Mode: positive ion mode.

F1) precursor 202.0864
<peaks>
ion at 144.0810, 100 <C10H10N+ (loss of C2H2O2)>
ion at 142.0654, 98 <C10H8N+ (loss of C2H4O2)>
ion at 174.0916, 90 <C11H12NO+ (loss of CO)>
ion at 202.0860, 8 <C12H12NO2+ precursor>
ion at 115.0543, 5 <C9H7+ (loss of C3H5NO2)>
ion at 138.0632, 5
</peaks>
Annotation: Ion formula C12H12NO2+; adduct and structure open. (p = 0.99). RT 7.6 min.

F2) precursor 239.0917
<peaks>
ion at 105.0336, 100 <C7H5O+>
ion at 149.0599, 83 <C9H9O2+ (loss of C3H6O3)>
ion at 117.0547, 38 <C5H9O3+>
ion at 163.0755, 8 <C10H11O2+ (loss of C2H4O3)>
</peaks>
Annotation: Ion C12H15O5+, likely [M+H]+ of C12H14O5; structure open. (p = 0.99). RT 7.6 min.

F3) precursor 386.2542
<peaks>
ion at 207.1016, 100 <C12H15O3+>
ion at 177.1274, 56 <C12H17O+>
ion at 87.0441, 38 <C4H7O2+>
ion at 121.0647, 36 <C8H9O+>
ion at 263.1640, 18
ion at 313.1641, 13 <C16H25O6+ (loss of C4H11N)>
ion at 163.0754, 12 <C10H11O2+>
</peaks>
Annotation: Ion formula C20H36NO6+; adduct and structure open. Class: Benzene and substituted derivatives. (p = 1.00). RT 8.8 min.

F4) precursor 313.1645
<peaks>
ion at 121.0649, 100 <C8H9O+>
ion at 87.0442, 57 <C4H7O2+>
ion at 207.1019, 52 <C12H15O3+>
</peaks>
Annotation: Ion C16H25O6+, likely [M+H]+ of C16H24O6; structure open. (p = 0.85). RT 8.8 min.
Candidates for C16H24O6 [M+H]+, with the chance of each: COc1ccc(CCC(=O)OCCOCCOCCO)cc1 (in silico), p=16%; something else, p=84%

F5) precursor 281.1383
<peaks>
ion at 249.1122, 100 <C14H17O4+ (loss of CH4O)>
ion at 281.1385, 81 <C15H21O5+ precursor>
ion at 203.1067, 31 <C13H15O2+ (loss of C2H6O3)>
ion at 207.1016, 26 <C12H15O3+ (loss of C3H6O2)>
ion at 239.1278, 25 <C13H19O4+ (loss of C2H2O)>
ion at 205.1224, 18 <C13H17O2+ (loss of C2H4O3)>
ion at 263.1647, 7
ion at 175.1118, 7 <C12H15O+>
ion at 133.1011, 6 <C10H13+>
ion at 221.1160, 6
</peaks>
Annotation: Ion C15H21O5+, likely [M+H]+ of C15H20O5; structure open. (p = 0.86). RT 8.9 min.

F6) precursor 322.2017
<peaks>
ion at 120.0809, 100 <C8H10N+>
ion at 180.1021, 55 <C10H14NO2+>
ion at 262.1802, 10 <C16H24NO2+ (loss of C2H4O2)>
ion at 244.1698, 7 <C16H22NO+ (loss of C2H6O3)>
ion at 97.1013, 5
ion at 305.1744, 5
ion at 304.1899, 5
</peaks>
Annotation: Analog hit: 3-hydroxypentanoyl phenylalanine | CCC(O)CC(=O)NC(Cc1ccccc1)C(=O)O | [M+H]+ | delta +56.0626 | +C4H8. (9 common, 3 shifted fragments) Ion C18H28NO4+, neutral C18H27NO4. The scaffold is a hypothesis. RT 9.0 min.

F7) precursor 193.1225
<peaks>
ion at 193.1227, 100 <C12H17O2+ precursor>
ion at 137.0599, 25 <C8H9O2+ (loss of C4H8)>
ion at 120.0526, 9
ion at 109.0649, 6 <C7H9O+ (loss of C5H8O)>
ion at 119.0493, 4 <C8H7O+ (loss of C4H10O)>
ion at 105.0336, 2 <C7H5O+ (loss of C5H12O)>
ion at 133.1013, 2 <C10H13+ (loss of C2H4O2)>
ion at 105.0698, 1 <C8H9+ (loss of C4H8O2)>
ion at 147.1168, 1 <C11H15+ (loss of CH2O2)>
ion at 119.0857, 1 <C9H11+ (loss of C3H6O2)>
</peaks>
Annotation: Ion formula C12H17O2+; adduct and structure open. (p = 1.00). RT 9.2 min.

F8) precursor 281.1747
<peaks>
ion at 137.0598, 100 <C8H9O2+>
ion at 267.1591, 48 <C15H23O4+ (loss of CH2)>
ion at 249.1488, 41 <C15H21O3+ (loss of CH4O)>
ion at 221.1176, 23 <C13H17O3+ (loss of C3H8O)>
ion at 107.0856, 15 <C8H11+>
ion at 203.1432, 15 <C14H19O+ (loss of C2H6O3)>
ion at 111.0442, 12 <C6H7O2+>
ion at 185.1326, 11 <C14H17+ (loss of C2H8O4)>
ion at 213.1275, 10 <C15H17O+ (loss of CH8O3)>
ion at 81.0701, 9 <C6H9+>
</peaks>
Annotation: Ion formula C16H25O4+; adduct and structure open. (p = 1.00). RT 9.2 min.

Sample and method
Source given for the study: environmental samples
MS platform: Q Exactive
Preparation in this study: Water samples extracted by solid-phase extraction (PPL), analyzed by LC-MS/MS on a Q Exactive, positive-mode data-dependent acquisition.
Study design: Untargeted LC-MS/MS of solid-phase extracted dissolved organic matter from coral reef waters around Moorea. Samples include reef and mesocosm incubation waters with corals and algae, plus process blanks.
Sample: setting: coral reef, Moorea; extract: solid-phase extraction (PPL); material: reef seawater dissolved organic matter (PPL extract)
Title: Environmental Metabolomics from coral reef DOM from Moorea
